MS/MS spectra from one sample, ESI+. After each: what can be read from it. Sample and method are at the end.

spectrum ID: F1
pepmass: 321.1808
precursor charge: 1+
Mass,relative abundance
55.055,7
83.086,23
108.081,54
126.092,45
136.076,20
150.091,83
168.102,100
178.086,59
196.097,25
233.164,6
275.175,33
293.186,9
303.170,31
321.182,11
Ion C17H25N2O4+, likely [M+H]+ of C17H24N2O4; structure open. Confidence 0.92. RT 220 s.
Peak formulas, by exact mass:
  m/z 321.182 precursor
  m/z 303.170 C17H23N2O3+ (H2O lost)
  m/z 293.186 C16H25N2O3+ (CO lost)
  m/z 275.175 C16H23N2O2+ (CH2O2 lost)
  m/z 196.097 C10H14NO3+
  m/z 178.086 C10H12NO2+
  m/z 168.102 C9H14NO2+
  m/z 150.091 C9H12NO+
  m/z 136.076 C8H10NO+
  m/z 126.092 C7H12NO+
  m/z 108.081 C7H10N+
  m/z 83.086 C6H11+
  m/z 55.055 C4H7+

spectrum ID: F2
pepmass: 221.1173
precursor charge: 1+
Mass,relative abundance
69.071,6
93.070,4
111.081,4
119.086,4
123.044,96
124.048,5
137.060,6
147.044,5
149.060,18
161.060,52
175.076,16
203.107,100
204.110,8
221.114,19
Ion formula C13H17O3+; adduct and structure open. Confidence 0.99. RT 221 s.
Peak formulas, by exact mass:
  m/z 203.107 C13H15O2+ (H2O lost)
  m/z 175.076 C11H11O2+ (C2H6O lost)
  m/z 161.060 C10H9O2+ (C3H8O lost)
  m/z 149.060 C9H9O2+ (C4H8O lost)
  m/z 147.044 C9H7O2+ (C4H10O lost)
  m/z 137.060 C8H9O2+ (C5H8O lost)
  m/z 123.044 C7H7O2+ (C6H10O lost)
  m/z 119.086 C9H11+
  m/z 69.071 C5H9+

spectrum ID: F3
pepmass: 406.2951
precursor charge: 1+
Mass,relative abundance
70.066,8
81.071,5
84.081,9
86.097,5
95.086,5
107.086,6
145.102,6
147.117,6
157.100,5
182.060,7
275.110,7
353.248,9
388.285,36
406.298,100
Ion formula C24H40NO4+; adduct and structure open. Class: Steroids and steroid derivatives. Confidence 0.95. RT 222 s.
Peak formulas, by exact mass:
  m/z 406.298 precursor
  m/z 388.285 C24H38NO3+ (H2O lost)
  m/z 353.248 C24H33O2+ (2 H2O + NH3 lost)
  m/z 182.060 C12H8NO+
  m/z 147.117 C11H15+
  m/z 145.102 C11H13+
  m/z 107.086 C8H11+
  m/z 95.086 C7H11+
  m/z 86.097 C5H12N+
  m/z 84.081 C5H10N+
  m/z 81.071 C6H9+
  m/z 70.066 C4H8N+

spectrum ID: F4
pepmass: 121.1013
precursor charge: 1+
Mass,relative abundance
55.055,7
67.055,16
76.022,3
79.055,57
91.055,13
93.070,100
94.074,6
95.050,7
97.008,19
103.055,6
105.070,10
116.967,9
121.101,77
Ion formula C9H13+; adduct and structure open. Possibly formed in the source. Confidence 1.00. RT 223 s.
Peak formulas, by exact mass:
  m/z 121.101 precursor
  m/z 105.070 C8H9+ (CH4 lost)
  m/z 93.070 C7H9+ (C2H4 lost)
  m/z 91.055 C7H7+ (C2H6 lost)
  m/z 79.055 C6H7+ (C3H6 lost)
  m/z 67.055 C5H7+ (C4H6 lost)
  m/z 55.055 C4H7+ (C5H6 lost)

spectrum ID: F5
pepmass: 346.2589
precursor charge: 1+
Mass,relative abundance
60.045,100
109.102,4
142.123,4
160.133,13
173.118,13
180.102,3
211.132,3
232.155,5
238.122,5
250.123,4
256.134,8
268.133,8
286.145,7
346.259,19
No annotation. RT 227 s.

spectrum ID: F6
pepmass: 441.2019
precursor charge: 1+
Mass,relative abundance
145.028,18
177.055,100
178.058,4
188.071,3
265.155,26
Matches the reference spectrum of Diferuloyl putrescine. Formula C24H28N2O6, ion [M+H]+, structure COc1cc(C=CC(=O)NCCCCNC(=O)C=Cc2ccc(O)c(OC)c2)ccc1O. RT 228 s.
Peak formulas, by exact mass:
  m/z 265.155 C14H21N2O3+ (piece *NCCCCNC(=O)C=Cc1ccc(O)c(OC)c1)
  m/z 177.055 C10H9O3+ feruloyl acylium
  m/z 145.028 C9H5O2+

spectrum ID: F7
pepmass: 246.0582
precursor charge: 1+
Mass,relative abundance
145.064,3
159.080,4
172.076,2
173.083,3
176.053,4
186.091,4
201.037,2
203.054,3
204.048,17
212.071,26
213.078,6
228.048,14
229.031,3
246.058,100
Ion formula C13H12NO2S+; adduct and structure open. Confidence 1.00. RT 234 s.
Peak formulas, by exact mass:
  m/z 246.058 precursor
  m/z 228.048 C13H10NOS+ (H2O lost)
  m/z 213.078 C13H11NO2+•
  m/z 212.071 C13H10NO2+ (H2S lost)
  m/z 204.048 C11H10NOS+ (C2H2O lost)
  m/z 201.037 C12H9OS+ (CH3NO lost)
  m/z 186.091 C12H12NO+ (COS lost)
  m/z 176.053 C10H10NS+ (C3H2O2 lost)
  m/z 173.083 C11H11NO+•
  m/z 172.076 C11H10NO+ (C2H2OS lost)
  m/z 159.080 C11H11O+ (C2HNOS lost)
  m/z 145.064 C10H9O+

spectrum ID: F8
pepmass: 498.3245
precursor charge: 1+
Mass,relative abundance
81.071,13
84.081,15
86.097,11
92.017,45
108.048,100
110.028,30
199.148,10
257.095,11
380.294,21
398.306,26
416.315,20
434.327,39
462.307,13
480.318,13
Ion C27H48NO5S+, likely [M+H]+ of C27H47NO5S; structure open. Class: Steroids and steroid derivatives. Confidence 0.90. RT 234 s.
Peak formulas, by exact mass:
  m/z 434.327 C26H44NO4+ (CH4OS lost)
  m/z 416.315 C26H42NO3+ (CH6O2S lost)
  m/z 398.306 C26H40NO2+
  m/z 380.294 C26H38NO+
  m/z 199.148 C15H19+
  m/z 110.028 C2H8NO2S+
  m/z 108.048 C3H10NOS+
  m/z 92.017 C2H6NOS+
  m/z 86.097 C5H12N+
  m/z 84.081 C5H10N+
  m/z 81.071 C6H9+
Possible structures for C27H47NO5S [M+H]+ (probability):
  CC(CCC(=O)NCCS(C)=O)C1CCC2C3C(O)CC4CC(O)CCC4(C)C3CC(O)C12C (0.15)
  CC(CCC(=O)NCCS(C)=O)C1CCC2C3C(O)C(O)C4CC(O)CCC4(C)C3CCC12C (in silico) (0.07)
  not listed (0.78)

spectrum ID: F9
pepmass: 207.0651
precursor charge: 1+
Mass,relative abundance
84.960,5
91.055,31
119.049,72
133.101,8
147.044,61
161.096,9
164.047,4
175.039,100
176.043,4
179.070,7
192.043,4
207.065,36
Sinapic acid, C11H12O5, [M+H-H2O]+, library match (level 2). SMILES c1(C=CC(=O)O)cc(OC)c(O)c(OC)c1. RT 237 s.
Peak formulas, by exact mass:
  m/z 207.065 precursor
  m/z 179.070 C10H11O3+ (CO lost)
  m/z 175.039 C10H7O3+ (CH4O lost)
  m/z 147.044 C9H7O2+ coumaroyl acylium
  m/z 119.049 C8H7O+ (C3H4O3 lost)
  m/z 91.055 C7H7+ benzyl/tropylium

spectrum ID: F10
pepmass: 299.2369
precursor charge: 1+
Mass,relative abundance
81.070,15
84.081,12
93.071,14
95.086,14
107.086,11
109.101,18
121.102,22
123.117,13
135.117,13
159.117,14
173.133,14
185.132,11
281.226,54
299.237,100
The ion is best explained as C21H31O+. RT 238 s.
Peak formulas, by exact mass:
  m/z 299.237 precursor
  m/z 281.226 C21H29+ (H2O lost)
  m/z 185.132 C14H17+
  m/z 173.133 C13H17+
  m/z 159.117 C12H15+
  m/z 135.117 C10H15+
  m/z 123.117 C9H15+
  m/z 121.102 C9H13+
  m/z 109.101 C8H13+
  m/z 107.086 C8H11+
  m/z 95.086 C7H11+
  m/z 93.071 C7H9+
  m/z 81.070 C6H9+

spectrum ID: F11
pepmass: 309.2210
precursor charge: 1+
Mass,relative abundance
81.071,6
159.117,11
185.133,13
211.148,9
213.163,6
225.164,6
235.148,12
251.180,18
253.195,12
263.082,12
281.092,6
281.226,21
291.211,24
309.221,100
Ion formula C22H29O+; adduct and structure open. Confidence 0.97. RT 241 s.
Peak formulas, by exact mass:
  m/z 309.221 precursor
  m/z 291.211 C22H27+ (H2O lost)
  m/z 281.226 C21H29+ (CO lost)
  m/z 253.195 C19H25+ (C3H4O lost)
  m/z 251.180 C19H23+ (C3H6O lost)
  m/z 235.148 C18H19+ (C4H10O lost)
  m/z 225.164 C17H21+ (C5H8O lost)
  m/z 213.163 C16H21+ (C6H8O lost)
  m/z 211.148 C16H19+ (C6H10O lost)
  m/z 185.133 C14H17+
  m/z 159.117 C12H15+
  m/z 81.071 C6H9+

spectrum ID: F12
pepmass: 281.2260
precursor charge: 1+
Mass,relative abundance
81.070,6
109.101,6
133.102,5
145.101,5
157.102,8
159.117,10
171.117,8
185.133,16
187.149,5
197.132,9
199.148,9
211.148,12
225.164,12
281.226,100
Ion formula C21H29+; adduct and structure open. Confidence 1.00. RT 242 s.
Peak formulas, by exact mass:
  m/z 281.226 precursor
  m/z 225.164 C17H21+ (C4H8 lost)
  m/z 211.148 C16H19+ (C5H10 lost)
  m/z 199.148 C15H19+ (C6H10 lost)
  m/z 197.132 C15H17+ (C6H12 lost)
  m/z 187.149 C14H19+ (C7H10 lost)
  m/z 185.133 C14H17+ (C7H12 lost)
  m/z 171.117 C13H15+
  m/z 159.117 C12H15+
  m/z 157.102 C12H13+
  m/z 145.101 C11H13+
  m/z 133.102 C10H13+
  m/z 109.101 C8H13+
  m/z 81.070 C6H9+

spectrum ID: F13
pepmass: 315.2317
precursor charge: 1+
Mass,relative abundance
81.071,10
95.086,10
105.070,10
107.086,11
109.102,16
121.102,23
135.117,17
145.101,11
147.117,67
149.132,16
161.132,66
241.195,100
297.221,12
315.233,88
Ion formula C21H31O2+; adduct and structure open. Confidence 1.00. RT 242 s.
Peak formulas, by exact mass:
  m/z 315.233 precursor
  m/z 297.221 C21H29O+ (H2O lost)
  m/z 241.195 C18H25+ (C3H6O2 lost)
  m/z 161.132 C12H17+
  m/z 149.132 C11H17+
  m/z 147.117 C11H15+
  m/z 145.101 C11H13+
  m/z 135.117 C10H15+
  m/z 121.102 C9H13+
  m/z 109.102 C8H13+
  m/z 107.086 C8H11+
  m/z 105.070 C8H9+
  m/z 95.086 C7H11+
  m/z 81.071 C6H9+

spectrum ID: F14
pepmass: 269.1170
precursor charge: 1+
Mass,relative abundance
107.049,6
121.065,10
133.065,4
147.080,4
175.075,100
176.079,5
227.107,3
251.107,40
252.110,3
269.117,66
Ion formula C17H17O3+; adduct and structure open. Confidence 1.00. RT 245 s.
Peak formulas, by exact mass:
  m/z 269.117 precursor
  m/z 251.107 C17H15O2+ (H2O lost)
  m/z 175.075 C11H11O2+ (C6H6O lost)
  m/z 133.065 C9H9O+
  m/z 121.065 C8H9O+
  m/z 107.049 C7H7O+

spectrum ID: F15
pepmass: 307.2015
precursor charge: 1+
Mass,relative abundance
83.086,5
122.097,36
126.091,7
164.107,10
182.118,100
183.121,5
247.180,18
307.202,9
Tentative composition C17H27N2O3+. Confidence 0.51. RT 246 s.
Peak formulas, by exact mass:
  m/z 307.202 precursor
  m/z 247.180 C15H23N2O+ (C2H4O2 lost)
  m/z 182.118 C10H16NO2+
  m/z 164.107 C10H14NO+
  m/z 126.091 C7H12NO+
  m/z 122.097 C8H12N+
  m/z 83.086 C6H11+

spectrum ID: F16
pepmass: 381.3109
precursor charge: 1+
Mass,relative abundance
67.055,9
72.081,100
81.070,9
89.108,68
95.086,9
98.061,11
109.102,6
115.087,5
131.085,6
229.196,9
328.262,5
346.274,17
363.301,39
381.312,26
Ion formula C22H41N2O3+; adduct and structure open. Confidence 1.00. RT 247 s.
Peak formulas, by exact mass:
  m/z 381.312 precursor
  m/z 363.301 C22H39N2O2+ (H2O lost)
  m/z 346.274 C22H36NO2+ (H2O + NH3 lost)
  m/z 131.085 C10H11+
  m/z 115.087 C5H11N2O+
  m/z 109.102 C8H13+
  m/z 98.061 C5H8NO+
  m/z 95.086 C7H11+
  m/z 89.108 C4H13N2+
  m/z 81.070 C6H9+
  m/z 72.081 C4H10N+
  m/z 67.055 C5H7+

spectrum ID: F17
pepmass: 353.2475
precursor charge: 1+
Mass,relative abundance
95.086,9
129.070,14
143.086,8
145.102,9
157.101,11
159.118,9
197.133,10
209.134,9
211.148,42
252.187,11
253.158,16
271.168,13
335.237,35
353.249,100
Ion formula C24H33O2+; adduct and structure open. Class: Steroids and steroid derivatives. Confidence 0.94. RT 247 s.
Peak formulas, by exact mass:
  m/z 353.249 precursor
  m/z 335.237 C24H31O+ (H2O lost)
  m/z 252.187 C19H24+•
  m/z 211.148 C16H19+
  m/z 209.134 C16H17+
  m/z 197.133 C15H17+
  m/z 159.118 C12H15+
  m/z 157.101 C12H13+
  m/z 145.102 C11H13+
  m/z 143.086 C11H11+
  m/z 129.070 C10H9+
  m/z 95.086 C7H11+
Possible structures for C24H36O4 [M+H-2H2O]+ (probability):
  CC(CCC(=O)O)C1CCC2=C3CCC4CC(O)CCC4(C)C3=CC(O)C21C (in silico) (0.06)
  CC(C=CC(=O)O)C1CCC2C3C(=O)CC4CC(O)CCC4(C)C3CCC12C (0.04)
  not listed (0.90)

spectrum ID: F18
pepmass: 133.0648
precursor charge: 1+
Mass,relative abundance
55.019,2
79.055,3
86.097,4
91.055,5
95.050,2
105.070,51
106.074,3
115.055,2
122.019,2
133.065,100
Ion formula C9H9O+; adduct and structure open. Confidence 1.00. RT 254 s.
Peak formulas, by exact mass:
  m/z 133.065 precursor
  m/z 115.055 C9H7+ (H2O lost)
  m/z 105.070 C8H9+ (CO lost)
  m/z 91.055 C7H7+ (C2H2O lost)
  m/z 79.055 C6H7+ (C3H2O lost)

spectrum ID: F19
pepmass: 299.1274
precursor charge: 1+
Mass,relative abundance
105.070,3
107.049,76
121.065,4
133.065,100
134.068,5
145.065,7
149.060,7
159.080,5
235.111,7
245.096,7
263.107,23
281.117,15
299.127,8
Enterolactone, C18H18O4, [M+H]+, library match (level 2). SMILES O=C1OCC(Cc2cccc(O)c2)C1Cc1cccc(O)c1 Stereochemistry is not determined. RT 255 s.
Peak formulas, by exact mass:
  m/z 299.127 precursor
  m/z 281.117 C18H17O3+ (H2O lost)
  m/z 263.107 C18H15O2+ (2 H2O lost)
  m/z 245.096 C18H13O+ (3 H2O lost)
  m/z 159.080 C11H11O+
  m/z 149.060 C9H9O2+
  m/z 145.065 C10H9O+
  m/z 133.065 C9H9O+
  m/z 121.065 C8H9O+
  m/z 107.049 C7H7O+ (piece *Cc1cccc(O)c1)
  m/z 105.070 C8H9+

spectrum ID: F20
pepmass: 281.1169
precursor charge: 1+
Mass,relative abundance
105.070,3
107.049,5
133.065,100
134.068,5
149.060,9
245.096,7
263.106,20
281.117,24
Ion formula C18H17O3+; adduct and structure open. Class: Furanoid lignans. Confidence 0.98. RT 255 s.
Peak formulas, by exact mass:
  m/z 281.117 precursor
  m/z 263.106 C18H15O2+ (H2O lost)
  m/z 245.096 C18H13O+ (2 H2O lost)
  m/z 149.060 C9H9O2+
  m/z 133.065 C9H9O+
  m/z 107.049 C7H7O+

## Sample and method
Sample origin: Rattus norvegicus
MS platform: Q Exactive
Study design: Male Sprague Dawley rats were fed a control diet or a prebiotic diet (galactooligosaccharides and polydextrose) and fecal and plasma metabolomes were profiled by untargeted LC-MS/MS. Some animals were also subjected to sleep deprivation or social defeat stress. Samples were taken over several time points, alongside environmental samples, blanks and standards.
Sample metadata: time: time point 1; method: C18 reverse phase, positive mode, Q Exactive; treatment: control diet; latitude and longitude as deposited: 42.06 N, 87.67 W; extract: methanol-water methanol-water (1:1); strain: Sprague Dawley; material: feces
Study: ONR Primary - Stool and Plasma
